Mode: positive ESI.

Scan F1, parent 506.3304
488.320 (999) [C29H46NO3S+ (H2O lost)]
440.317 (78) [C28H42NO3+ (CH6OS lost)]
339.269 (364) [C24H35O+]
321.258 (370) [C24H33+]
297.223 (70) [C21H29O+]
239.180 (64) [C18H23+]
229.158 (90) [C16H21O+]
225.165 (101) [C17H21+]
215.180 (97) [C16H23+]
213.163 (70) [C16H21+]
211.149 (107) [C16H19+]
161.132 (77) [C12H17+]
159.117 (70) [C12H15+]
150.059 (904) [C5H12NO2S+]
147.117 (66) [C11H15+]
133.032 (246) [C5H9O2S+]
107.086 (75) [C8H11+]
104.053 (266) [C4H10NS+]
Result: Ion formula C29H48NO4S+; adduct and structure open. Class: Steroids and steroid derivatives. (p = 1.00). RT = 321 s

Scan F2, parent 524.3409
506.331 (74) [C29H48NO4S+ (H2O lost)]
488.320 (999) [C29H46NO3S+ (2 H2O lost)]
440.316 (54) [C28H42NO3+ (CH8O2S lost)]
339.269 (355) [C24H35O+]
321.258 (283)
297.222 (60) [C21H29O+]
232.100 (54) [C10H18NO3S+]
229.159 (70) [C16H21O+]
225.164 (72) [C17H21+]
215.180 (89) [C16H23+]
213.164 (53) [C16H21+]
211.148 (85) [C16H19+]
161.133 (50) [C12H17+]
159.117 (55) [C12H15+]
150.059 (793) [C5H12NO2S+]
135.117 (57) [C10H15+]
133.032 (194) [C5H9O2S+]
104.053 (222) [C4H10NS+]
Result: Met-DCA, C29H49NO5S, [M+H]+, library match (level 2). SMILES CSCCC(NC(=O)CCC(C)C1CCC2C3CCC4CC(O)CCC4(C)C3CC(O)C12C)C(=O)O Ambiguous: Met-CDCA (CSCCC(NC(=O)CCC(C)C1CCC2C3C(O)CC4CC(O)CCC4(C)C3CCC12C)C(=O)O) fits too. RT = 325 s

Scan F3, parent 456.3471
456.348 (999) [C29H46NO3+ (precursor)]
339.269 (429) [C24H35O+]
321.258 (269) [C24H33+]
262.924 (160)
229.159 (83) [C16H21O+]
225.164 (80) [C17H21+]
215.180 (181) [C16H23+]
213.164 (73) [C16H21+]
211.148 (114) [C16H19+]
200.128 (130) [C10H18NO3+]
194.936 (80)
161.133 (86) [C12H17+]
145.102 (66) [C11H13+]
135.117 (107) [C10H15+]
121.101 (89) [C9H13+]
118.086 (786) [C5H12NO2+]
109.101 (104) [C8H13+]
107.086 (80) [C8H11+]
Result: Ion formula C29H46NO3+; adduct and structure open. Class: Steroids and steroid derivatives. (p = 1.00). RT = 325 s

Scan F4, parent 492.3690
474.358 (66) [C29H48NO4+ (H2O lost)]
456.348 (999) [C29H46NO3+ (2 H2O lost)]
339.269 (262)
321.258 (186)
239.180 (33)
229.195 (38)
229.159 (46) [C16H21O+]
225.164 (41) [C17H21+]
215.180 (95) [C16H23+]
211.148 (52) [C16H19+]
201.164 (37)
200.128 (73) [C10H18NO3+]
161.133 (48) [C12H17+]
147.117 (40)
135.117 (53) [C10H15+]
133.101 (38)
118.086 (497) [C5H12NO2+]
107.086 (42) [C8H11+]
Result: Val-UDCA, CC(C)C(NC(=O)CCC(C)C1CCC2C3C(O)CC4CC(O)CCC4(C)C3CCC12C)C(=O)O or a close isomer (C29H49NO5, [M+H]+). Class: Steroids and steroid derivatives. (p = 0.93). RT = 329 s

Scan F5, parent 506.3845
488.373 (63) [C30H50NO4+ (H2O lost)]
470.364 (999) [C30H48NO3+ (2 H2O lost)]
339.269 (278)
321.258 (240)
229.159 (49) [C16H21O+]
227.180 (49) [C17H23+]
225.164 (49) [C17H21+]
215.180 (95) [C16H23+]
214.144 (64) [C11H20NO3+]
213.164 (51) [C16H21+]
211.148 (77) [C16H19+]
161.133 (54) [C12H17+]
147.117 (49) [C11H15+]
135.117 (77) [C10H15+]
132.102 (643) [C6H14NO2+]
121.101 (51) [C9H13+]
107.086 (59) [C8H11+]
86.097 (505) [C5H12N+]
Result: C30H52NO5+; most likely C30H51NO5 as [M+H]+. No structure assigned. Class: Steroids and steroid derivatives. (p = 0.99). RT = 341 s.
Ranked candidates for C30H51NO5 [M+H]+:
leucinodeoxycholic acid, CC(C)CC(NC(=O)CCC(C)C1CCC2C3CCC4CC(O)CCC4(C)C3CC(O)C12C)C(=O)O (49%)
Ile-DCA, CCC(C)C(NC(=O)CCC(C)C1CCC2C3CCC4CC(O)CCC4(C)C3CC(O)C12C)C(=O)O (11%)
Leucine conjugated chenodeoxycholic acid, CC(C)CC(NC(=O)CCC(C)C1CCC2C3C(O)CC4CC(O)CCC4(C)C3CCC12C)C(=O)O (3%)
none of these (37%)

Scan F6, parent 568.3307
532.310 (735) [C30H46NO5S+ (2 H2O lost)]
339.269 (376) [C24H35O+]
321.258 (222) [C24H33+]
276.091 (52)
239.179 (67) [C18H23+]
229.159 (78) [C16H21O+]
227.179 (52) [C17H23+]
225.164 (71) [C17H21+]
215.180 (62) [C16H23+]
211.148 (62) [C16H19+]
194.048 (999) [C6H12NO4S+]
161.132 (54) [C12H17+]
159.117 (75) [C12H15+]
148.043 (327) [C5H10NO2S+]
147.117 (52) [C11H15+]
135.117 (66) [C10H15+]
105.001 (92)
81.070 (51) [C6H9+]
Result: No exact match. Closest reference: Met-HDCA, CSCCC(NC(=O)CCC(C)C1CCC2C3CC(O)C4CC(O)CCC4(C)C3CCC12C)C(=O)O ([M+H]+ 524.3404), shifted by +43.9898 (+CO2). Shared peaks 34, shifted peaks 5. Ion C30H50NO7S+, neutral C30H49NO7S. Reads as a carboxyl group added. The scaffold is a hypothesis. RT = 342 s

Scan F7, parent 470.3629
470.363 (999) [C30H48NO3+ (precursor)]
339.269 (467) [C24H35O+]
321.258 (290) [C24H33+]
229.159 (99) [C16H21O+]
227.180 (80) [C17H23+]
215.180 (170) [C16H23+]
214.144 (112) [C11H20NO3+]
211.148 (135) [C16H19+]
161.133 (84) [C12H17+]
159.117 (85) [C12H15+]
149.133 (89) [C11H17+]
147.117 (84) [C11H15+]
135.117 (115) [C10H15+]
133.101 (87) [C10H13+]
132.102 (892) [C6H14NO2+]
121.101 (80) [C9H13+]
107.086 (88) [C8H11+]
86.097 (751) [C5H12N+]
Result: Ion formula C30H48NO3+; adduct and structure open. (p = 1.00). RT = 343 s

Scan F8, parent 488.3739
488.374 (75) [C30H50NO4+ (precursor)]
470.363 (999) [C30H48NO3+ (H2O lost)]
339.269 (385) [C24H35O+]
321.258 (282)
229.159 (67) [C16H21O+]
227.180 (63) [C17H23+]
226.952 (71)
216.923 (76)
215.179 (119) [C16H23+]
214.144 (71) [C11H20NO3+]
211.149 (88) [C16H19+]
159.117 (67) [C12H15+]
147.117 (70) [C11H15+]
135.117 (73) [C10H15+]
132.102 (755) [C6H14NO2+]
121.101 (63) [C9H13+]
90.977 (74)
86.097 (577) [C5H12N+]
Result: Ion formula C30H50NO4+; adduct and structure open. Class: Steroids and steroid derivatives. (p = 1.00). RT = 344 s

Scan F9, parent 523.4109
506.386 (67) [C30H52NO5+ (NH3 lost)]
488.374 (186) [C30H50NO4+ (H2O + NH3 lost)]
470.364 (999) [C30H48NO3+ (2 H2O + NH3 lost)]
424.358 (24)
339.269 (193)
321.258 (98)
257.190 (23)
229.195 (25) [C17H25+]
229.159 (37) [C16H21O+]
225.164 (27) [C17H21+]
215.180 (69) [C16H23+]
214.144 (37) [C11H20NO3+]
211.148 (37) [C16H19+]
199.149 (24) [C15H19+]
161.132 (30) [C12H17+]
135.117 (26) [C10H15+]
132.102 (353) [C6H14NO2+]
86.097 (223) [C5H12N+]
Result: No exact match. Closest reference: Pro-DCA, CC(CCC(=O)N1CCCC1C(=O)O)C1CCC2C3CCC4CC(O)CCC4(C)C3CC(O)C12C ([M+NH4]+ 507.3792), shifted by +16.0313 (+CH4). (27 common, 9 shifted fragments) Ion C30H55N2O5+, neutral C30H51NO5. RT = 344 s

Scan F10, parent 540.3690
522.359 (52) [C33H48NO4+ (H2O lost)]
504.348 (706) [C33H46NO3+ (2 H2O lost)]
339.269 (348) [C24H35O+]
321.258 (245) [C24H33+]
248.128 (51) [C14H18NO3+]
239.180 (53) [C18H23+]
229.159 (79) [C16H21O+]
225.164 (69) [C17H21+]
215.180 (109) [C16H23+]
211.148 (95) [C16H19+]
200.952 (99)
166.086 (999) [C9H12NO2+]
161.133 (62) [C12H17+]
159.117 (51) [C12H15+]
147.117 (52) [C11H15+]
135.117 (72) [C10H15+]
120.081 (728) [C8H10N+]
107.086 (60) [C8H11+]
Result: [M+H]+, C33H49NO5, CC(CCC(=O)NC(Cc1ccccc1)C(=O)O)C1CCC2C3CCC4CC(O)CCC4(C)C3CC(O)C12C, Phe-DCA [level 2] Could also be Phenylalanine conjugated chenodeoxycholic acid (CC(CCC(=O)NC(Cc1ccccc1)C(=O)O)C1CCC2C3C(O)CC4CC(O)CCC4(C)C3CCC12C). RT = 349 s

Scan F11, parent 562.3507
562.351 (999) [C33H49NNaO5+ (precursor)]
544.338 (49)
397.271 (117) [C24H38NaO3+]
329.293 (17)
305.843 (13)
283.236 (14)
188.068 (105) [C9H11NNaO2+]
163.819 (16)
Result: Phe-DCA, CC(CCC(=O)NC(Cc1ccccc1)C(=O)O)C1CCC2C3CCC4CC(O)CCC4(C)C3CC(O)C12C or a close isomer (C33H49NO5, [M+Na]+). Class: Steroids and steroid derivatives. (p = 0.94). RT = 355 s.
Ranked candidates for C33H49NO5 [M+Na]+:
Phe-DCA, CC(CCC(=O)NC(Cc1ccccc1)C(=O)O)C1CCC2C3CCC4CC(O)CCC4(C)C3CC(O)C12C (47%)
Phenylalanine conjugated chenodeoxycholic acid, CC(CCC(=O)NC(Cc1ccccc1)C(=O)O)C1CCC2C3C(O)CC4CC(O)CCC4(C)C3CCC12C (6%)
CC(CCC(=O)NC(Cc1ccccc1)C(=O)O)C1CCC2C3C(O)CC4CCCCC4(C)C3CC(O)C12C (in silico) (4%)
none of these (43%)

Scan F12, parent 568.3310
532.309 (48) [C30H46NO5S+ (2 H2O lost)]
357.279 (100) [C24H37O2+]
339.269 (999) [C24H35O+]
321.258 (584) [C24H33+]
297.222 (127) [C21H29O+]
239.180 (64) [C18H23+]
229.159 (55) [C16H21O+]
227.179 (45) [C17H23+]
225.164 (89) [C17H21+]
215.181 (43) [C16H23+]
213.164 (85) [C16H21+]
211.148 (89) [C16H19+]
161.133 (44) [C12H17+]
159.117 (65) [C12H15+]
148.043 (302) [C5H10NO2S+]
135.117 (63) [C10H15+]
107.086 (57) [C8H11+]
81.070 (47) [C6H9+]
Result: Best ion formula, uncertain: C30H50NO7S+. (p = 0.54). RT = 372 s

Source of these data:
MS platform: Q Exactive
Study design: Synthetic mixtures of conjugated bile acids were made by coupling eight bile acids with 22 amino acids. MS/MS spectra were acquired as reference standards for reverse metabolomics searches of public data.
Preparation in this study: Bile acids coupled to amino acids using ethyl chloroformate and triethylamine with NaHCO3 or NaOH; mixtures analysed by positive mode LC-MS/MS on a Q Exactive.
Material: synthetic conjugated bile acid mixture (bile acids CA, CDCA, DCA, HDCA, UDCA, aMCA, bMCA, gMCA with amino acids)
Run type: standard
Method: Q Exactive, positive mode LC-MS/MS
Title: Synthetic Conjugated Bile Acid Mixtures qexactive
